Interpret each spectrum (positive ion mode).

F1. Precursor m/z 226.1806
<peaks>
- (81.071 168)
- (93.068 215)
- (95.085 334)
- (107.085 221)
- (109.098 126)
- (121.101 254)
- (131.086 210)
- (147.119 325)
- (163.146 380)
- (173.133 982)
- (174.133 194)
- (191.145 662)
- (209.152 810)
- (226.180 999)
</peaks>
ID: Composition C13H24NO2+; not identified further. Retention 9.8 min.
Peaks: m/z 226.180 C13H24NO2+ precursor; m/z 209.152 C13H21O2+; m/z 191.145 C13H19O+; m/z 173.133 C13H17+; m/z 131.086 C10H11+; m/z 107.085 C8H11+; m/z 95.085 C7H11+; m/z 93.068 C7H9+; m/z 81.071 C6H9+

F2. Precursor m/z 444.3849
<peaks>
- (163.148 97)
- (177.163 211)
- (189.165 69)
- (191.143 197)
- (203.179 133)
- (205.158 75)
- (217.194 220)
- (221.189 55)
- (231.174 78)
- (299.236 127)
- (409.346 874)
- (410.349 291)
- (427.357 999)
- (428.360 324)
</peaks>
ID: C29H50NO2+; most likely C29H46O2 as [M+NH4]+. No structure assigned. Retention 10.5 min.
Peaks: m/z 427.357 C29H47O2+; m/z 409.346 C29H45O+; m/z 299.236 C21H31O+; m/z 231.174 C16H23O+; m/z 221.189 C15H25O+; m/z 217.194 C16H25+; m/z 205.158 C14H21O+; m/z 191.143 C13H19O+

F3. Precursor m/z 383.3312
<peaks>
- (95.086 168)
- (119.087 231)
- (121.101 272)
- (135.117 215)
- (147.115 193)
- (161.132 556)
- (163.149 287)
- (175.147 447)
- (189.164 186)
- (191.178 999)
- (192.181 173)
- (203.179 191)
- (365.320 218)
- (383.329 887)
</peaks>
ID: Composition C27H43O+; not identified further. Retention 9.8 min.
Peaks: m/z 365.320 C27H41+; m/z 175.147 C13H19+; m/z 161.132 C12H17+; m/z 147.115 C11H15+; m/z 119.087 C9H11+; m/z 95.086 C7H11+

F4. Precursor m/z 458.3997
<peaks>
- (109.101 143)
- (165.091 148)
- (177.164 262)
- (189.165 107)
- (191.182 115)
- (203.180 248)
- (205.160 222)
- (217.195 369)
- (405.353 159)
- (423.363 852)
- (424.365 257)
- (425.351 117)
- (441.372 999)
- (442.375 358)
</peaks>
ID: C30H52NO2+; most likely C30H48O2 as [M+NH4]+. No structure assigned. Retention 10.1 min.
Peaks: m/z 441.372 C30H49O2+; m/z 423.363 C30H47O+; m/z 405.353 C30H45+; m/z 217.195 C16H25+; m/z 205.160 C14H21O+; m/z 165.091 C10H13O2+; m/z 109.101 C8H13+

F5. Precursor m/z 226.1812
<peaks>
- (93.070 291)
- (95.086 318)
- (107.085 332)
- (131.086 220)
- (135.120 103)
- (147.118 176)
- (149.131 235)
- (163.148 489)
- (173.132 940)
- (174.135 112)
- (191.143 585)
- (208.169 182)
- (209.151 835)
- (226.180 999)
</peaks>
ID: Composition C13H24NO2+; not identified further. Retention 9.9 min.
Peaks: m/z 226.180 C13H24NO2+ precursor; m/z 209.151 C13H21O2+; m/z 208.169 C13H22NO+; m/z 191.143 C13H19O+; m/z 173.132 C13H17+; m/z 147.118 C11H15+; m/z 131.086 C10H11+; m/z 107.085 C8H11+; m/z 95.086 C7H11+; m/z 93.070 C7H9+

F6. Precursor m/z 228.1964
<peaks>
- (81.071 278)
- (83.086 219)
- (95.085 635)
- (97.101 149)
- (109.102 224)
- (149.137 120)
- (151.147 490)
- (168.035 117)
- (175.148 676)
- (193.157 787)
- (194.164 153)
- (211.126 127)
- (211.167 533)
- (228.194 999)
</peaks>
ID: Composition C13H26NO2+; not identified further. Class: Fatty Acyls. Retention 10.3 min.
Peaks: m/z 228.194 C13H26NO2+ precursor; m/z 211.167 C13H23O2+; m/z 193.157 C13H21O+; m/z 175.148 C13H19+; m/z 151.147 C11H19+; m/z 109.102 C8H13+; m/z 97.101 C7H13+; m/z 95.085 C7H11+; m/z 83.086 C6H11+; m/z 81.071 C6H9+

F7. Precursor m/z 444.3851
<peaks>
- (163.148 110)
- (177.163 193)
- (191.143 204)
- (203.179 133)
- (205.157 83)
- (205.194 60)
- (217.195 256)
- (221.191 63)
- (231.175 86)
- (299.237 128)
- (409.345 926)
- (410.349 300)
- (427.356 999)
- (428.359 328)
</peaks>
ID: C29H50NO2+; most likely C29H46O2 as [M+NH4]+. No structure assigned. Retention 10.5 min.
Peaks: m/z 427.356 C29H47O2+; m/z 409.345 C29H45O+; m/z 299.237 C21H31O+; m/z 231.175 C16H23O+; m/z 221.191 C15H25O+; m/z 217.195 C16H25+; m/z 205.194 C15H25+; m/z 205.157 C14H21O+; m/z 191.143 C13H19O+

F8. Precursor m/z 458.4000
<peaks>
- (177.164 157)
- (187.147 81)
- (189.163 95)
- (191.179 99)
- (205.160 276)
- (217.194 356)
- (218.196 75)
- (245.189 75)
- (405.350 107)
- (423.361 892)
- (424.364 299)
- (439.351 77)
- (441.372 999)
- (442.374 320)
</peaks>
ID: Composition C30H52NO2+; not identified further. Retention 10.1 min.
Peaks: m/z 441.372 C30H49O2+; m/z 423.361 C30H47O+; m/z 405.350 C30H45+; m/z 245.189 C17H25O+; m/z 217.194 C16H25+; m/z 205.160 C14H21O+; m/z 187.147 C14H19+

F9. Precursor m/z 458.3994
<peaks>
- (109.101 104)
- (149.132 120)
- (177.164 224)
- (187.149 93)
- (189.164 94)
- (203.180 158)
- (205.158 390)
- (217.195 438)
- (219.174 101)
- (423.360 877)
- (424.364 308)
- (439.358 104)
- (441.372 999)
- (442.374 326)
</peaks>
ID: C30H52NO2+; most likely C30H48O2 as [M+NH4]+. No structure assigned. Retention 10.0 min.
Peaks: m/z 441.372 C30H49O2+; m/z 423.360 C30H47O+; m/z 219.174 C15H23O+; m/z 217.195 C16H25+; m/z 205.158 C14H21O+; m/z 187.149 C14H19+; m/z 109.101 C8H13+

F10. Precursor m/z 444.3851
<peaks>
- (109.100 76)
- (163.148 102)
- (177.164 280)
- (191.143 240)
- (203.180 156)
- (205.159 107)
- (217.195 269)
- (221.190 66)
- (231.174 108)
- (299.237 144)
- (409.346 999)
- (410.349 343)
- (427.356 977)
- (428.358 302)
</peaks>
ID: C29H50NO2+; most likely C29H46O2 as [M+NH4]+. No structure assigned. Retention 10.5 min.
Peaks: m/z 427.356 C29H47O2+; m/z 409.346 C29H45O+; m/z 299.237 C21H31O+; m/z 231.174 C16H23O+; m/z 221.190 C15H25O+; m/z 217.195 C16H25+; m/z 205.159 C14H21O+; m/z 191.143 C13H19O+; m/z 109.100 C8H13+

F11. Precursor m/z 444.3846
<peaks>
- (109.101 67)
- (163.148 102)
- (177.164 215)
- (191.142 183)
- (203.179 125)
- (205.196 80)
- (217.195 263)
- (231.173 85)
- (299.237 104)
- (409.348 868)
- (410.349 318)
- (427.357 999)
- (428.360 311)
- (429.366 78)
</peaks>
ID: C29H50NO2+; most likely C29H46O2 as [M+NH4]+. No structure assigned. Retention 10.5 min.
Peaks: m/z 427.357 C29H47O2+; m/z 409.348 C29H45O+; m/z 299.237 C21H31O+; m/z 231.173 C16H23O+; m/z 217.195 C16H25+; m/z 205.196 C15H25+; m/z 191.142 C13H19O+; m/z 109.101 C8H13+

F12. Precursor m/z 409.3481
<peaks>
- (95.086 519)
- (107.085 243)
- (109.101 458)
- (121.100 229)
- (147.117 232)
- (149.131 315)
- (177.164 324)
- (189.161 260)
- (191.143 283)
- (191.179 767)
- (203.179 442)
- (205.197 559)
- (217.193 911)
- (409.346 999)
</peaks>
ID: Composition C29H45O+; not identified further. May be an in-source fragment. Retention 10.5 min.
Peaks: m/z 409.346 C29H45O+ precursor; m/z 217.193 C16H25+; m/z 205.197 C15H25+; m/z 191.143 C13H19O+; m/z 147.117 C11H15+; m/z 109.101 C8H13+; m/z 107.085 C8H11+; m/z 95.086 C7H11+

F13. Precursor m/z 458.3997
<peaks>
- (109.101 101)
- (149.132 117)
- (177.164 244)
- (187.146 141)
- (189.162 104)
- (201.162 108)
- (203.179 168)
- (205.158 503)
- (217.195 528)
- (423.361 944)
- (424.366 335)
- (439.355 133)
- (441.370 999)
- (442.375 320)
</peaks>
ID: Composition C30H52NO2+; not identified further. Retention 10.0 min.
Peaks: m/z 441.370 C30H49O2+; m/z 423.361 C30H47O+; m/z 217.195 C16H25+; m/z 205.158 C14H21O+; m/z 201.162 C15H21+; m/z 187.146 C14H19+; m/z 109.101 C8H13+

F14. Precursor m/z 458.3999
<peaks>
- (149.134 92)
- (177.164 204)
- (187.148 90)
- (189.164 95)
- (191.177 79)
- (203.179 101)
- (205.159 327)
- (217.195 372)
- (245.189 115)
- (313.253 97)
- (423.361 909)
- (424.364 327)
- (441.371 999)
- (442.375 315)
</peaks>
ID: C30H52NO2+; most likely C30H48O2 as [M+NH4]+. No structure assigned. Retention 10.1 min.
Peaks: m/z 441.371 C30H49O2+; m/z 423.361 C30H47O+; m/z 313.253 C22H33O+; m/z 245.189 C17H25O+; m/z 217.195 C16H25+; m/z 205.159 C14H21O+; m/z 187.148 C14H19+

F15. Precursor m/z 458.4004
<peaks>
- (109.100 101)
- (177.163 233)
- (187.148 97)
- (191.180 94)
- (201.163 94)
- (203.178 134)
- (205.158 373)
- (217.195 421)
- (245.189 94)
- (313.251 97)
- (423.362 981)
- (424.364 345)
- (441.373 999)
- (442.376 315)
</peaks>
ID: Composition C30H52NO2+; not identified further. Retention 10.1 min.
Peaks: m/z 441.373 C30H49O2+; m/z 423.362 C30H47O+; m/z 313.251 C22H33O+; m/z 245.189 C17H25O+; m/z 217.195 C16H25+; m/z 205.158 C14H21O+; m/z 201.163 C15H21+; m/z 187.148 C14H19+; m/z 109.100 C8H13+

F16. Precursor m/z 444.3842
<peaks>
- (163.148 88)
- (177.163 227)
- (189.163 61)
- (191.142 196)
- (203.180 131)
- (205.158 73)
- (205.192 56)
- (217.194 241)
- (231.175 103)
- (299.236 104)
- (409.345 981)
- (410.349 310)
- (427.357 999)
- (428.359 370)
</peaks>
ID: C29H50NO2+; most likely C29H46O2 as [M+NH4]+. No structure assigned. Retention 10.4 min.
Peaks: m/z 427.357 C29H47O2+; m/z 409.345 C29H45O+; m/z 299.236 C21H31O+; m/z 231.175 C16H23O+; m/z 217.194 C16H25+; m/z 205.158 C14H21O+; m/z 191.142 C13H19O+

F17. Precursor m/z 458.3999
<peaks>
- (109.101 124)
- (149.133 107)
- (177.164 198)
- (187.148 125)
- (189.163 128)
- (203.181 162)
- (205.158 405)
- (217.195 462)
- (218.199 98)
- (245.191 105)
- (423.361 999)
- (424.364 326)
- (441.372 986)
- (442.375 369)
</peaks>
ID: C30H52NO2+; most likely C30H48O2 as [M+NH4]+. No structure assigned. Retention 10.1 min.
Peaks: m/z 441.372 C30H49O2+; m/z 423.361 C30H47O+; m/z 245.191 C17H25O+; m/z 217.195 C16H25+; m/z 205.158 C14H21O+; m/z 187.148 C14H19+; m/z 109.101 C8H13+

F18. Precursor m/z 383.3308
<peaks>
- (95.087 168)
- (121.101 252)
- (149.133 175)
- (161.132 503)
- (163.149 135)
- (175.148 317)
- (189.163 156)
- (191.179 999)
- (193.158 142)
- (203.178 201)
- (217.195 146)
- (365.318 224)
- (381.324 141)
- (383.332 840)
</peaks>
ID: Composition C27H43O+; not identified further. Retention 9.8 min.
Peaks: m/z 383.332 C27H43O+ precursor; m/z 365.318 C27H41+; m/z 217.195 C16H25+; m/z 193.158 C13H21O+; m/z 175.148 C13H19+; m/z 161.132 C12H17+; m/z 95.087 C7H11+

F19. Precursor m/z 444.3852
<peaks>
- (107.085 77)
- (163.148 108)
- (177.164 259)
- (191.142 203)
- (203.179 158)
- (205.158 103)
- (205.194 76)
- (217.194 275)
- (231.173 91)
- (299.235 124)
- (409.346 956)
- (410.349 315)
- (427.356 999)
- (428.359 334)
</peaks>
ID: C29H50NO2+; most likely C29H46O2 as [M+NH4]+. No structure assigned. Retention 10.5 min.
Peaks: m/z 427.356 C29H47O2+; m/z 409.346 C29H45O+; m/z 299.235 C21H31O+; m/z 231.173 C16H23O+; m/z 217.194 C16H25+; m/z 205.194 C15H25+; m/z 205.158 C14H21O+; m/z 191.142 C13H19O+; m/z 107.085 C8H11+

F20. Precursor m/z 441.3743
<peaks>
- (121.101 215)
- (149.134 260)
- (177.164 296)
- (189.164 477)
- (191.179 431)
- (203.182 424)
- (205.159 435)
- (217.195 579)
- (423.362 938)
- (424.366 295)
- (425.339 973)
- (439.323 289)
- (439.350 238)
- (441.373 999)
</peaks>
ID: Composition C30H49O2+; not identified further. Retention 10.0 min.
Peaks: m/z 441.373 C30H49O2+ precursor; m/z 425.339 C29H45O2+; m/z 423.362 C30H47O+; m/z 217.195 C16H25+; m/z 205.159 C14H21O+

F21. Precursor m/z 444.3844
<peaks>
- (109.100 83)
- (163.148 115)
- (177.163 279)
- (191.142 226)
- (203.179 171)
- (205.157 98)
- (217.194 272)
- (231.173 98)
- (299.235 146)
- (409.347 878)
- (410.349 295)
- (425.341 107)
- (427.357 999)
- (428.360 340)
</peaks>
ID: C29H50NO2+; most likely C29H46O2 as [M+NH4]+. No structure assigned. Retention 10.4 min.
Peaks: m/z 427.357 C29H47O2+; m/z 409.347 C29H45O+; m/z 299.235 C21H31O+; m/z 231.173 C16H23O+; m/z 217.194 C16H25+; m/z 205.157 C14H21O+; m/z 191.142 C13H19O+; m/z 109.100 C8H13+

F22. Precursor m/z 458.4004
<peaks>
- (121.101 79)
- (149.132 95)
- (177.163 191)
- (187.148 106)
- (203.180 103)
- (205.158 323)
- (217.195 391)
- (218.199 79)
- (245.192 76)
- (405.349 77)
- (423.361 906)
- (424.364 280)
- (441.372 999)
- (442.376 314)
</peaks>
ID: Composition C30H52NO2+; not identified further. Retention 10.1 min.
Peaks: m/z 441.372 C30H49O2+; m/z 423.361 C30H47O+; m/z 405.349 C30H45+; m/z 245.192 C17H25O+; m/z 217.195 C16H25+; m/z 205.158 C14H21O+; m/z 187.148 C14H19+

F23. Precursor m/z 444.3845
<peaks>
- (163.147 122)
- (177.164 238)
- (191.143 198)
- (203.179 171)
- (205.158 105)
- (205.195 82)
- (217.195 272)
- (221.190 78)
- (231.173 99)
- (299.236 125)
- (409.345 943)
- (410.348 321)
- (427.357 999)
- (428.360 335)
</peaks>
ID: C29H50NO2+; most likely C29H46O2 as [M+NH4]+. No structure assigned. Retention 10.4 min.
Peaks: m/z 427.357 C29H47O2+; m/z 409.345 C29H45O+; m/z 299.236 C21H31O+; m/z 231.173 C16H23O+; m/z 221.190 C15H25O+; m/z 217.195 C16H25+; m/z 205.195 C15H25+; m/z 205.158 C14H21O+; m/z 191.143 C13H19O+

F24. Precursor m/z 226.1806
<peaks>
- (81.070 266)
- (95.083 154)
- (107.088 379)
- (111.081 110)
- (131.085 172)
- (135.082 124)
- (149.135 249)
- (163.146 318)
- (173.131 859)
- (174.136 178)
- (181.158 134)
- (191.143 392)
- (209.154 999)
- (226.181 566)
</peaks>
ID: Composition C13H24NO2+; not identified further. Retention 9.8 min.
Peaks: m/z 226.181 C13H24NO2+ precursor; m/z 209.154 C13H21O2+; m/z 191.143 C13H19O+; m/z 181.158 C12H21O+; m/z 173.131 C13H17+; m/z 131.085 C10H11+; m/z 111.081 C7H11O+; m/z 95.083 C7H11+; m/z 81.070 C6H9+

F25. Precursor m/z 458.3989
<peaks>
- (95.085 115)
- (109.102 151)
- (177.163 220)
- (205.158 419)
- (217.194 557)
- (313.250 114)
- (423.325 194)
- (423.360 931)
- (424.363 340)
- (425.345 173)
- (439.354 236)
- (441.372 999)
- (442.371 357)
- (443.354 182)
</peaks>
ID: Composition C30H52NO2+; not identified further. Retention 10.0 min.
Peaks: m/z 442.371 C29H48NO2+; m/z 441.372 C30H49O2+; m/z 423.360 C30H47O+; m/z 313.250 C22H33O+; m/z 217.194 C16H25+; m/z 205.158 C14H21O+; m/z 109.102 C8H13+; m/z 95.085 C7H11+

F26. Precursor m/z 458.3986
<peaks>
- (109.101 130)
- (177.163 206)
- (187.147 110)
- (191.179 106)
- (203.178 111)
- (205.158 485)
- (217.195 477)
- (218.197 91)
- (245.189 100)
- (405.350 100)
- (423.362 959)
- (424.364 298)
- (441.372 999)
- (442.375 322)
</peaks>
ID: C30H52NO2+; most likely C30H48O2 as [M+NH4]+. No structure assigned. Retention 10.1 min.
Peaks: m/z 441.372 C30H49O2+; m/z 423.362 C30H47O+; m/z 405.350 C30H45+; m/z 245.189 C17H25O+; m/z 217.195 C16H25+; m/z 205.158 C14H21O+; m/z 187.147 C14H19+; m/z 109.101 C8H13+

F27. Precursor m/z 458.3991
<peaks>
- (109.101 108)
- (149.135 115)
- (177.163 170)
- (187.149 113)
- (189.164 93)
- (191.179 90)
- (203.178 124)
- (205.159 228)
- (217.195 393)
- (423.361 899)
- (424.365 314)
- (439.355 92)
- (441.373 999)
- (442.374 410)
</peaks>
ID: C30H52NO2+; most likely C30H48O2 as [M+NH4]+. No structure assigned. Retention 10.1 min.
Peaks: m/z 441.373 C30H49O2+; m/z 423.361 C30H47O+; m/z 217.195 C16H25+; m/z 205.159 C14H21O+; m/z 187.149 C14H19+; m/z 109.101 C8H13+

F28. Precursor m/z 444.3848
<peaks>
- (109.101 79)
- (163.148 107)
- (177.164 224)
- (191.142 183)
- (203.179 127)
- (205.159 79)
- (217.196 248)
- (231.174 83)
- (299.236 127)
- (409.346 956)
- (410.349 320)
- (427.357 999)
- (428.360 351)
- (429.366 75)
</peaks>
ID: C29H50NO2+; most likely C29H46O2 as [M+NH4]+. No structure assigned. Retention 10.5 min.
Peaks: m/z 427.357 C29H47O2+; m/z 409.346 C29H45O+; m/z 299.236 C21H31O+; m/z 231.174 C16H23O+; m/z 217.196 C16H25+; m/z 205.159 C14H21O+; m/z 191.142 C13H19O+; m/z 109.101 C8H13+

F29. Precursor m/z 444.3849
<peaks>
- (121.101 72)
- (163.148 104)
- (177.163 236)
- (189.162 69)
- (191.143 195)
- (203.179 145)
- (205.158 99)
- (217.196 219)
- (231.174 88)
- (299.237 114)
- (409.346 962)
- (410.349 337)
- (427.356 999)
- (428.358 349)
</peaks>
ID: C29H50NO2+; most likely C29H46O2 as [M+NH4]+. No structure assigned. Retention 10.4 min.
Peaks: m/z 427.356 C29H47O2+; m/z 409.346 C29H45O+; m/z 299.237 C21H31O+; m/z 231.174 C16H23O+; m/z 217.196 C16H25+; m/z 205.158 C14H21O+; m/z 191.143 C13H19O+

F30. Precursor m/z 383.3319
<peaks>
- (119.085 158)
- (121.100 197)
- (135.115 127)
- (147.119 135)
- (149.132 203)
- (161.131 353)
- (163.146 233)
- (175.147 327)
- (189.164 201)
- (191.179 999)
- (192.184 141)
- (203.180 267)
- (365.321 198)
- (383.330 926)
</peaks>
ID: Composition C27H43O+; not identified further. Retention 9.8 min.
Peaks: m/z 365.321 C27H41+; m/z 175.147 C13H19+; m/z 161.131 C12H17+; m/z 119.085 C9H11+

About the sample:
Source: Euphorbia platyclada
Instrument: Maxis II q-TOF
Preparation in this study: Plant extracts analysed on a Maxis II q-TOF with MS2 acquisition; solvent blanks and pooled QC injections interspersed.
Material: stem
Project: Various plant parts
